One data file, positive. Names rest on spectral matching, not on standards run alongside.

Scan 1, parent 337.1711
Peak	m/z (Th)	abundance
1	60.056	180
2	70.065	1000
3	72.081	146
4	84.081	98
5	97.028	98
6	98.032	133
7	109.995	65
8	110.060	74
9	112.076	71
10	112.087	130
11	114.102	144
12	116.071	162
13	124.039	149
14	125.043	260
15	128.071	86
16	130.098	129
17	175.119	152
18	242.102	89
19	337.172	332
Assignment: C12H25N4O7+; most likely C12H24N4O7 as [M+H]+. No structure assigned. Retention 817 s. Collision energy 50.
Ranked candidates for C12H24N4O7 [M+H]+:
- NC(N)=NCCCC(NCC(=O)C(O)C(O)C(O)CO)C(=O)O (4%)
- N2-Fructopyranosylarginine, N=C(N)NCCCC(NCC1(O)OCC(O)C(O)C1O)C(=O)O (4%)
- NC(N)=NCCCC(N)C(=O)OCC1OC(O)C(O)C(O)C1O (4%)
- none of these (88%)
Assigned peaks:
- 70.065 = C4H8N+
- 72.081 = C4H10N+
- 84.081 = C5H10N+
- 97.028 = C5H5O2+
- 110.060 = C6H8NO+
- 112.076 = C6H10NO+
- 112.087 = C5H10N3+
- 114.102 = C5H12N3+
- 116.071 = C5H10NO2+
- 124.039 = C6H6NO2+
- 128.071 = C6H10NO2+
- 130.098 = C5H12N3O+
- 175.119 = C6H15N4O2+
- 242.102 = C11H16NO5+ (loss of CH9N3O2)
- 337.172 = precursor

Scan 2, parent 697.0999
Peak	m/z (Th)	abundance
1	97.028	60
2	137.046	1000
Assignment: Ion formula C20H27N8O16P2+; adduct and structure open. Retention 710 s. Collision energy 50.
Ranked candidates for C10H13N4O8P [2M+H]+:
- Inosine-5'-monophosphate, O=c1nc[nH]c2c1ncn2C1OC(COP(=O)(O)O)C(O)C1O (30%)
- none of these (70%)
Assigned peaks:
- 97.028 = C5H5O2+
- 137.046 = C5H5N4O+

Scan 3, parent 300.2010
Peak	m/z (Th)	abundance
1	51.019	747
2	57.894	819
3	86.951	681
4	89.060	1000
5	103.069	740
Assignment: Not annotated. Retention 808 s. Collision energy 50.

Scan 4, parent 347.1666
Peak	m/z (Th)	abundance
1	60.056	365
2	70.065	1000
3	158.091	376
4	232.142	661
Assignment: C12H23N6O6+; most likely C12H22N6O6 as [M+H]+. No structure assigned. Retention 835 s. Collision energy 50.
Assigned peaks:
- 70.065 = C4H8N+

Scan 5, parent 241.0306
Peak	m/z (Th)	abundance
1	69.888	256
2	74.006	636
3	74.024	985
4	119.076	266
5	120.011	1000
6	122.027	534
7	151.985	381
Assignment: [M+H]+ of Cystine (C6H12N2O4S2); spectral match. NC(CSSCC(N)C(=O)O)C(=O)O. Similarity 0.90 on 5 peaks. Retention 812 s. Collision energy 50.
Assigned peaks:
- 74.006 = C2H4NS+
- 74.024 = C2H4NO2+
- 120.011 = C3H6NO2S+
- 122.027 = C3H8NO2S+

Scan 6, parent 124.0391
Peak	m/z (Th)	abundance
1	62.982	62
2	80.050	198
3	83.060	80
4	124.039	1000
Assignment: Ion formula C6H6NO2+; adduct and structure open. May be an in-source fragment. Retention 794 s. Collision energy 50.
Assigned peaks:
- 80.050 = C5H6N+ (loss of CO2)
- 124.039 = precursor

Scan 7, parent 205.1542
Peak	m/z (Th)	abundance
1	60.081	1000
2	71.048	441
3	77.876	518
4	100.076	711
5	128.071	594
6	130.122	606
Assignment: Ion formula C9H21N2O3+; adduct and structure open. Retention 744 s. Collision energy 50.
Ranked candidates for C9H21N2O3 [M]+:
- 3-Hydroxy-N6,N6,N6-trimethyl-lysine, C[N+](C)(C)CCCC(O)C(N)C(=O)O (30%)
- none of these (70%)
Assigned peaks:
- 60.081 = C3H10N+
- 71.048 = C4H7O+
- 100.076 = C5H10NO+
- 128.071 = C6H10NO2+ (loss of C3H11NO)
- 130.122 = C7H16NO+ (loss of C2H5NO2)

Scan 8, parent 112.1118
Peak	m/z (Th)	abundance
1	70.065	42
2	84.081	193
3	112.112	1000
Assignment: Ion formula C7H14N+; adduct and structure open. May be an in-source fragment. Retention 828 s. Collision energy 50.
Assigned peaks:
- 70.065 = C4H8N+ (loss of C3H6)
- 84.081 = C5H10N+ (loss of C2H4)
- 112.112 = precursor

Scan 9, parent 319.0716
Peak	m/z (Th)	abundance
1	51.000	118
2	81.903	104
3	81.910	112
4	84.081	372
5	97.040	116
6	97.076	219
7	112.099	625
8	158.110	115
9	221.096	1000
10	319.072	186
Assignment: C8H20N2O7PS+; most likely C8H19N2O7PS as [M+H]+. No structure assigned. Retention 912 s. Collision energy 50.
Ranked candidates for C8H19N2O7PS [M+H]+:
- O=P(O)(O)OCCN1CCN(CCS(=O)(=O)O)CC1 (in silico) (24%)
- none of these (76%)
Assigned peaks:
- 84.081 = C5H10N+
- 97.040 = C4H5N2O+
- 97.076 = C5H9N2+
- 221.096 = C8H17N2O3S+ (loss of H3PO4)
- 319.072 = precursor

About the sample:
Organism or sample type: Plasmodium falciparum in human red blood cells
Acquired on: Thermo Orbitrap Exploris 240
Run details: time: 8 h; dose: 41 µM; health: infected; material: red blood cells; strain: PfD7-GFP; chromatography: HILIC; Atlantis Premier BEH Z-HILIC (100 x 2.1mm, 1.7um)
Project: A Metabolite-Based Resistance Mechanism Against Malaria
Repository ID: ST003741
